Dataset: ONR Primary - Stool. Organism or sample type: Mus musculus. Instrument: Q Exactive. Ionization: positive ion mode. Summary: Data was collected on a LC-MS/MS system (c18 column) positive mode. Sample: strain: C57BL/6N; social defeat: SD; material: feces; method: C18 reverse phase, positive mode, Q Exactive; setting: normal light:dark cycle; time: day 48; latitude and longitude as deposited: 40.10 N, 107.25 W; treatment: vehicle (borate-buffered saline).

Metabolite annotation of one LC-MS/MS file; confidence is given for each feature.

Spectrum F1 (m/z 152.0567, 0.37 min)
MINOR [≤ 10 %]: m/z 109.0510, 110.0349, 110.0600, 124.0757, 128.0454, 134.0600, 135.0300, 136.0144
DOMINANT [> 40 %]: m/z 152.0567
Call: Assigned ions: 135.0300 C5H3N4O+, 110.0349 C4H4N3O+, 109.0510 C4H5N4+. Ion formula C5H6N5O+; adduct and structure open. Confidence 1.00.

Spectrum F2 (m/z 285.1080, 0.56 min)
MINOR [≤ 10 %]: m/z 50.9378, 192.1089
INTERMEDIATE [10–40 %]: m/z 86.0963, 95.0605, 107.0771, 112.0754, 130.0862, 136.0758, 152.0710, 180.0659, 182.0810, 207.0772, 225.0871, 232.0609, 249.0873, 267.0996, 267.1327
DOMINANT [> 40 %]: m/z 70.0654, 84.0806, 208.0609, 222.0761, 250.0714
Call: Assigned ions: 250.0714 C12H12NO5+, 208.0609 C10H10NO4+, 84.0806 C5H10N+. Ion formula C12H17N2O6+; adduct and structure open. Confidence 0.99.

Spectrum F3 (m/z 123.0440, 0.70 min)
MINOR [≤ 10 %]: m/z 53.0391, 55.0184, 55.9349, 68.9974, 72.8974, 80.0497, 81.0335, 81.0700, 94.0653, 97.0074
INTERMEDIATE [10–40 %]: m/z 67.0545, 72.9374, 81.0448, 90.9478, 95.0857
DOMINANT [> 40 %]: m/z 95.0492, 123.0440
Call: Main product ions: 95.0492 C6H7O+, 67.0545 C5H7+, 53.0391 C4H5+. Ion formula C7H7O2+; adduct and structure open. Confidence 0.92.

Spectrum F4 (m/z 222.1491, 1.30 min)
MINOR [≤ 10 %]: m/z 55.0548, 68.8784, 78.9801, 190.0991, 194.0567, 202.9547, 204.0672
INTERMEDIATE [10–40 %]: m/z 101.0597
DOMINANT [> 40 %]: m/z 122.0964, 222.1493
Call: Fragments: 122.0964 C8H12N+, 101.0597 C5H9O2+, 55.0548 C4H7+. Ion formula C13H20NO2+; adduct and structure open. Confidence 0.99.

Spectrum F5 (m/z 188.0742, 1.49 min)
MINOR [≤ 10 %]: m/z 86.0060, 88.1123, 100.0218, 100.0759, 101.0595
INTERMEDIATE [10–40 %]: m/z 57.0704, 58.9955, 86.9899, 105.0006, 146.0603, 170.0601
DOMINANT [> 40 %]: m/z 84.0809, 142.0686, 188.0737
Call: Fragment formulas: 142.0686 C7H12NS+, 84.0809 C5H10N+. C8H14NO2S+; most likely C8H13NO2S as [M+H]+. No structure assigned. Confidence 0.90.
Possible structures for C8H13NO2S [M+H]+ (probability): 2-butan-2-yl-4,5-dihydro-1,3-thiazole-4-carboxylic acid, CCC(C)C1=NC(C(=O)O)CS1 (0.34); CCCCC1=NC(C(=O)O)CS1 (in silico) (0.11); none of these (0.55)

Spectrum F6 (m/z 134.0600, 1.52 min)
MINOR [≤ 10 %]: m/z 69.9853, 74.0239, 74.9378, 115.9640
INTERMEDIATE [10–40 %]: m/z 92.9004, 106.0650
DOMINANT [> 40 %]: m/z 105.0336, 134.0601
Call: Fragment formulas: 106.0650 C7H8N+, 105.0336 C7H5O+. Ion formula C8H8NO+; adduct and structure open. Confidence 1.00.
Possible structures (probability): 2-Oxindole, O=C1Cc2ccccc2N1 as [M+H]+ (0.13); Mandelonitrile, N#CC(O)c1ccccc1 as [M+H]+ (0.05); N-(hydroxymethyl)benzamide, O=C(NCO)c1ccccc1 as [M+H-H2O]+ (0.04); none of these (0.78)

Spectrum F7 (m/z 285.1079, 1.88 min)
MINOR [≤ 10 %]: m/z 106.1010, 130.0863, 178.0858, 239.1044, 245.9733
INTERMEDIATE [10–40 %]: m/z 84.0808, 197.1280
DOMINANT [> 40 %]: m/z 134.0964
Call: Fragments: 197.1280 C10H17N2O2+, 178.0858 C10H12NO2+, 134.0964 C9H12N+, 130.0863 C6H12NO2+, 84.0808 C5H10N+. Formula only (level 4): C12H16N2O6, [M+H]+.

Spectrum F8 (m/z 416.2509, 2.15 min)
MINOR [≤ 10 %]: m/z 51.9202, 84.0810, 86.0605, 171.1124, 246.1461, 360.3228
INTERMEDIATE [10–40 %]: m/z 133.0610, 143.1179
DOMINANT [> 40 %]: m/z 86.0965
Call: Peaks explained: 171.1124 C8H15N2O2+, 143.1179 C7H15N2O+, 133.0610 C4H9N2O3+, 86.0965 C5H12N+. C18H34N5O6+; most likely C18H33N5O6 as [M+H]+. No structure assigned. Confidence 0.94.
